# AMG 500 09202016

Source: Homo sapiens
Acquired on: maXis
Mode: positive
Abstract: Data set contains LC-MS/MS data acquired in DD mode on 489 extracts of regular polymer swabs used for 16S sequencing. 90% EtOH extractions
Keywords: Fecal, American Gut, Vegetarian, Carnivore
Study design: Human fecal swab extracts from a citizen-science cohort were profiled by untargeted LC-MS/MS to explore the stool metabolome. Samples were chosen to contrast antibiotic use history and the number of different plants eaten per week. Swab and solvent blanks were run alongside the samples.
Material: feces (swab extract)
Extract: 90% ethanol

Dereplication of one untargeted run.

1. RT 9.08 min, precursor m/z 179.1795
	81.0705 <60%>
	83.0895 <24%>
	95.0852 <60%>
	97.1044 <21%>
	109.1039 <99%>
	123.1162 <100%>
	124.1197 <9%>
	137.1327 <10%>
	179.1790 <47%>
Ion formula C13H23+; adduct and structure open. Confidence 1.00.
Peak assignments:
81.0705: C6H9+
95.0852: C7H11+
123.1162: C9H15+
137.1327: C10H17+
179.1790: precursor

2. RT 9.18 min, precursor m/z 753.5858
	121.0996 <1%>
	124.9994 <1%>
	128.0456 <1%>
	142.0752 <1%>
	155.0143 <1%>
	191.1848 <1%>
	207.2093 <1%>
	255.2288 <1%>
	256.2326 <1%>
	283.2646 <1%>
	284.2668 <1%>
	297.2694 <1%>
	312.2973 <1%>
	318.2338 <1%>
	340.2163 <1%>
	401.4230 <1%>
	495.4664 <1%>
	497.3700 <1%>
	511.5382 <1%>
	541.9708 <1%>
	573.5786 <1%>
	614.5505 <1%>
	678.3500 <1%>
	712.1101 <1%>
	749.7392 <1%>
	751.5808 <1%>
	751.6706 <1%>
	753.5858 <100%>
Unknown.

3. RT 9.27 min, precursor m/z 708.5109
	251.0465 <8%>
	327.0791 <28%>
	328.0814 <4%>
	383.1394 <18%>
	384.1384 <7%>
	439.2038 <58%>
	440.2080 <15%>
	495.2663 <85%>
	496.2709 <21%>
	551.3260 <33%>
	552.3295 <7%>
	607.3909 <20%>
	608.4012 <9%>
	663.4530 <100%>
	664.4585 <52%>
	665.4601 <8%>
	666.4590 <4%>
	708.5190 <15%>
Unassigned.

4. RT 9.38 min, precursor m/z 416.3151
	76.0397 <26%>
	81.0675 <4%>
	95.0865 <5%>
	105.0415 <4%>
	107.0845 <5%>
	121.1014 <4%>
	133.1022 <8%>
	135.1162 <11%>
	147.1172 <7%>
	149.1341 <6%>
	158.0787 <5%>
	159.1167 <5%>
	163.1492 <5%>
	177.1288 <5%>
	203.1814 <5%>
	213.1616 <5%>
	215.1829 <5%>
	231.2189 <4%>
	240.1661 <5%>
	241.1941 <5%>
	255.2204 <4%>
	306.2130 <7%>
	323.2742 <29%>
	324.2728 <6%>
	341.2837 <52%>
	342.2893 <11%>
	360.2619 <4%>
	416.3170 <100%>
Ion formula C26H42NO3+; adduct and structure open. Confidence 0.99.
Peak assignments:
76.0397: C2H6NO2+
107.0845: C8H11+
121.1014: C9H13+
135.1162: C10H15+
147.1172: C11H15+
159.1167: C12H15+
241.1941: C18H25+
323.2742: C24H35+
341.2837: C24H37O+
416.3170: precursor

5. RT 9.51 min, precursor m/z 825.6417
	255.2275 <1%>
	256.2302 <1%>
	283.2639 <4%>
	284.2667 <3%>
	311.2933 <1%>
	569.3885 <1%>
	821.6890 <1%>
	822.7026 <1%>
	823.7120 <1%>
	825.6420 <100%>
No confident match or formula.

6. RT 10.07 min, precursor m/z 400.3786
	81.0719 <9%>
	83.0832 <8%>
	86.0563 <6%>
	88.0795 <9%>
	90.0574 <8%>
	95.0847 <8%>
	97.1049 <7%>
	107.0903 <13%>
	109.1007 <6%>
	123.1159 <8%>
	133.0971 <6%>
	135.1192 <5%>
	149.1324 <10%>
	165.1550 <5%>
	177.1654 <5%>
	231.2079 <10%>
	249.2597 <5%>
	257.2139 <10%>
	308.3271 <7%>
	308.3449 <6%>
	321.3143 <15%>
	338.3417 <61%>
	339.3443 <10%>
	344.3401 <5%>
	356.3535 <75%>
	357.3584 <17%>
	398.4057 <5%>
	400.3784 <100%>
Ion formula C24H50NO3+; adduct and structure open. Confidence 0.92.
Peak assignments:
95.0847: C7H11+
109.1007: C8H13+
123.1159: C9H15+
149.1324: C11H17+
321.3143: C22H41O+
338.3417: C22H44NO+
356.3535: C22H46NO2+
400.3784: precursor

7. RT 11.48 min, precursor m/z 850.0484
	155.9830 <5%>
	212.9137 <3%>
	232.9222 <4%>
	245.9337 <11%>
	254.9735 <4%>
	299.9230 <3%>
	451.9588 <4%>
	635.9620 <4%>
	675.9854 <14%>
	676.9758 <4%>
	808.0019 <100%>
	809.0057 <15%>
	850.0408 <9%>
No confident match or formula.

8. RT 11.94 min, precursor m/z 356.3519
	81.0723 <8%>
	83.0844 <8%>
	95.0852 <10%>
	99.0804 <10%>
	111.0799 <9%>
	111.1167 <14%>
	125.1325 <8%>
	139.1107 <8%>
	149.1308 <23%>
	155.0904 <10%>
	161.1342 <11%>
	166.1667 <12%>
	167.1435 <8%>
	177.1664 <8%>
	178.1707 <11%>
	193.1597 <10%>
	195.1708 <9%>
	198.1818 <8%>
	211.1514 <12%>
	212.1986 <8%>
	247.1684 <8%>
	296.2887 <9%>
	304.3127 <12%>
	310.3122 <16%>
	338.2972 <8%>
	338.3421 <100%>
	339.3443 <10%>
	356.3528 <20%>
Ion formula C22H46NO2+; adduct and structure open. Confidence 0.94.
Peak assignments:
95.0852: C7H11+
99.0804: C6H11O+
111.0799: C7H11O+
111.1167: C8H15+
125.1325: C9H17+
167.1435: C11H19O+
338.3421: C22H44NO+
356.3528: precursor
